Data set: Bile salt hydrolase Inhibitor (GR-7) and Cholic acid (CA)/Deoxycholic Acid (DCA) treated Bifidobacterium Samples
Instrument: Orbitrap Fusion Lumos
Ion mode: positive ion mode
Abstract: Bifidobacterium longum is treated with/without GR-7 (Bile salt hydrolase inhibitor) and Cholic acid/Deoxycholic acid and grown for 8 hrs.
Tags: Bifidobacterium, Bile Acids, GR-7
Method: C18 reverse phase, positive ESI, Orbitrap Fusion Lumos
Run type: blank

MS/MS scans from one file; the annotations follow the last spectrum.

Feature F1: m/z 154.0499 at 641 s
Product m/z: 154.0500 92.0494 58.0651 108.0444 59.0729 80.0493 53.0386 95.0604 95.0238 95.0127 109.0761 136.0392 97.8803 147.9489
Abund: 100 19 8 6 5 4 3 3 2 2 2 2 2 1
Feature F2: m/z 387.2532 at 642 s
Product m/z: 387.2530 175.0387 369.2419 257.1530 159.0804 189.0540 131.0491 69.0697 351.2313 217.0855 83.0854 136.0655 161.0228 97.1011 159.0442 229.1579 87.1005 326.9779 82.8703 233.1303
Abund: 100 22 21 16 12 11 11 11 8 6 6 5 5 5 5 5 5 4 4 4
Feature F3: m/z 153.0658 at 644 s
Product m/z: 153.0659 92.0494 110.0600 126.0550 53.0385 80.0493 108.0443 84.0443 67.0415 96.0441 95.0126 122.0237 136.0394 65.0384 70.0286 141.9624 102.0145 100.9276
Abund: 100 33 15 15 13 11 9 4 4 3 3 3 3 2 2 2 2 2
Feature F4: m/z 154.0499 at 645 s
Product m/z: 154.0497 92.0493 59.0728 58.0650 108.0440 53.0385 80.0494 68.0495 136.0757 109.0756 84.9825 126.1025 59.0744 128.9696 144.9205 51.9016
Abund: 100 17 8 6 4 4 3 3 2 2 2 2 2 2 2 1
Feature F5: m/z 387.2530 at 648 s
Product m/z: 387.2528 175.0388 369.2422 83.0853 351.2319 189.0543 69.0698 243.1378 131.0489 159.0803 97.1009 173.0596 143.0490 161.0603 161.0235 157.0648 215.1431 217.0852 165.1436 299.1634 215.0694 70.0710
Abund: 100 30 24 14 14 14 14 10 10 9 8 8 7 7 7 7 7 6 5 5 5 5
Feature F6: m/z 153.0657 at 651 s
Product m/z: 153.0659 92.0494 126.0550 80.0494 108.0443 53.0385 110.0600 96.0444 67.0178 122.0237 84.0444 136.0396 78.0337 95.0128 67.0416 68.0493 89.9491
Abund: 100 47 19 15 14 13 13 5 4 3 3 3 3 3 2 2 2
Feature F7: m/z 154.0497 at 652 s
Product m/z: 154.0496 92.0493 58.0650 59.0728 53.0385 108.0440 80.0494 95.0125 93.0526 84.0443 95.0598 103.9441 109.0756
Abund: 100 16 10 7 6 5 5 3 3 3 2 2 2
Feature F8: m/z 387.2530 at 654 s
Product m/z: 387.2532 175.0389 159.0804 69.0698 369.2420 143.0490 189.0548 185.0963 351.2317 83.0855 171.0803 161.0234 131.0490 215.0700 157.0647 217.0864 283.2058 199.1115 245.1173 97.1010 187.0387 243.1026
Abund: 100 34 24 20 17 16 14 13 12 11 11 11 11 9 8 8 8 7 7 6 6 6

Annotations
F1 (154.0499): C7H8NO3+; most likely C7H7NO3 as [M+H]+. No structure assigned.
Annotated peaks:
- 53.0386 C4H5+ (loss of C3H3NO3)
- 80.0493 C5H6N+ (loss of C2H2O3)
- 92.0494 C6H6N+ (loss of CH2O3)
- 95.0127 C5H3O2+ (loss of C2H5NO)
- 108.0444 C6H6NO+ (loss of CH2O2)
- 136.0392 C7H6NO2+ (loss of H2O)
- 154.0500 C7H8NO3+ precursor
F2 (387.2532): Ion formula C24H35O4+; adduct and structure open.
Annotated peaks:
- 69.0697 C5H9+
- 83.0854 C6H11+
- 97.1011 C7H13+
- 131.0491 C9H7O+
- 159.0442 C10H7O2+
- 159.0804 C11H11O+
- 161.0228 C9H5O3+
- 175.0387 C10H7O3+
- 189.0540 C11H9O3+ (loss of C13H26O)
- 217.0855 C13H13O3+ (loss of C11H22O)
- 229.1579 C16H21O+ (loss of C8H14O3)
- 257.1530 C17H21O2+ (loss of C7H14O2)
- 351.2313 C24H31O2+ (loss of 2 H2O)
- 369.2419 C24H33O3+ (loss of H2O)
- 387.2530 C24H35O4+ precursor
F3 (153.0658): N1-Methyl-2-pyridone-5-carboxamide, Cn1cc(C(N)=O)ccc1=O or a close isomer (C7H8N2O2, [M+H]+). Class: Pyridines and derivatives. (p = 0.96).
Possible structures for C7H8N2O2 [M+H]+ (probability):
- N1-Methyl-2-pyridone-5-carboxamide, Cn1cc(C(N)=O)ccc1=O (48%)
- other (52%)
Annotated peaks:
- 53.0385 C4H5+ (loss of C3H4N2O2)
- 65.0384 C5H5+ (loss of C2H4N2O2)
- 70.0286 C3H4NO+ (loss of C4H5NO)
- 80.0493 C5H6N+ (loss of C2H3NO2)
- 84.0443 C4H6NO+ (loss of C3H3NO)
- 92.0494 C6H6N+ (loss of CH3NO2)
- 95.0126 C5H3O2+ (loss of C2H6N2)
- 96.0441 C5H6NO+ (loss of C2H3NO)
- 108.0443 C6H6NO+ (loss of CH3NO)
- 110.0600 C6H8NO+ (loss of HNCO)
- 122.0237 C6H4NO2+ (loss of CH5N)
- 126.0550 C6H8NO2+ (loss of HCN)
- 136.0394 C7H6NO2+ (loss of NH3)
- 153.0659 C7H9N2O2+ precursor
F4 (154.0499): C7H8NO3+; most likely C7H7NO3 as [M+H]+. No structure assigned. (p = 0.92).
Annotated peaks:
- 53.0385 C4H5+ (loss of C3H3NO3)
- 68.0495 C4H6N+ (loss of C3H2O3)
- 80.0494 C5H6N+ (loss of C2H2O3)
- 92.0493 C6H6N+ (loss of CH2O3)
- 108.0440 C6H6NO+ (loss of CH2O2)
- 154.0497 C7H8NO3+ precursor
F5 (387.2530): Ion formula C24H35O4+; adduct and structure open.
Annotated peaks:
- 69.0698 C5H9+
- 83.0853 C6H11+
- 97.1009 C7H13+
- 131.0489 C9H7O+
- 143.0490 C10H7O+
- 157.0648 C11H9O+
- 159.0803 C11H11O+
- 161.0235 C9H5O3+
- 161.0603 C10H9O2+
- 173.0596 C11H9O2+
- 175.0388 C10H7O3+
- 189.0543 C11H9O3+ (loss of C13H26O)
- 215.0694 C13H11O3+ (loss of C11H24O)
- 215.1431 C15H19O+ (loss of C9H16O3)
- 217.0852 C13H13O3+ (loss of C11H22O)
- 243.1378 C16H19O2+ (loss of C8H16O2)
- 299.1634 C19H23O3+ (loss of C5H12O)
- 351.2319 C24H31O2+ (loss of 2 H2O)
- 369.2422 C24H33O3+ (loss of H2O)
- 387.2528 C24H35O4+ precursor
F6 (153.0657): C7H8N2O2, [M+H]+: Cn1ccc(=O)c(C(=N)O)c1 or an isomer (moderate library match). Class: Organoheterocyclic compounds > Pyridines and derivatives.
Annotated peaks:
- 53.0385 C4H5+ (loss of C3H4N2O2)
- 67.0178 C4H3O+ (loss of C3H6N2O)
- 68.0493 C4H6N+ (loss of C3H3NO2)
- 78.0337 C5H4N+ (loss of C2H5NO2)
- 80.0494 C5H6N+ (loss of C2H3NO2)
- 84.0444 C4H6NO+ (loss of C3H3NO)
- 92.0494 C6H6N+ (loss of CH3NO2)
- 95.0128 C5H3O2+ (loss of C2H6N2)
- 108.0443 C6H6NO+ (loss of CH3NO)
- 136.0396 C7H6NO2+ (loss of NH3)
- 153.0659 C7H9N2O2+ precursor
F7 (154.0497): C7H8NO3+; most likely C7H7NO3 as [M+H]+. No structure assigned. (p = 0.93).
Annotated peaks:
- 53.0385 C4H5+ (loss of C3H3NO3)
- 80.0494 C5H6N+ (loss of C2H2O3)
- 84.0443 C4H6NO+ (loss of C3H2O2)
- 92.0493 C6H6N+ (loss of CH2O3)
- 95.0125 C5H3O2+ (loss of C2H5NO)
- 108.0440 C6H6NO+ (loss of CH2O2)
- 154.0496 C7H8NO3+ precursor
F8 (387.2530): Ion formula C24H35O4+; adduct and structure open.
Annotated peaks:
- 69.0698 C5H9+
- 83.0855 C6H11+
- 97.1010 C7H13+
- 131.0490 C9H7O+
- 143.0490 C10H7O+
- 157.0647 C11H9O+
- 159.0804 C11H11O+
- 161.0234 C9H5O3+
- 171.0803 C12H11O+
- 175.0389 C10H7O3+
- 185.0963 C13H13O+
- 187.0387 C11H7O3+
- 189.0548 C11H9O3+ (loss of C13H26O)
- 199.1115 C14H15O+ (loss of C10H20O3)
- 215.0700 C13H11O3+ (loss of C11H24O)
- 217.0864 C13H13O3+ (loss of C11H22O)
- 245.1173 C15H17O3+ (loss of C9H18O)
- 283.2058 C20H27O+ (loss of C4H8O3)
- 351.2317 C24H31O2+ (loss of 2 H2O)
- 369.2420 C24H33O3+ (loss of H2O)
- 387.2532 C24H35O4+ precursor
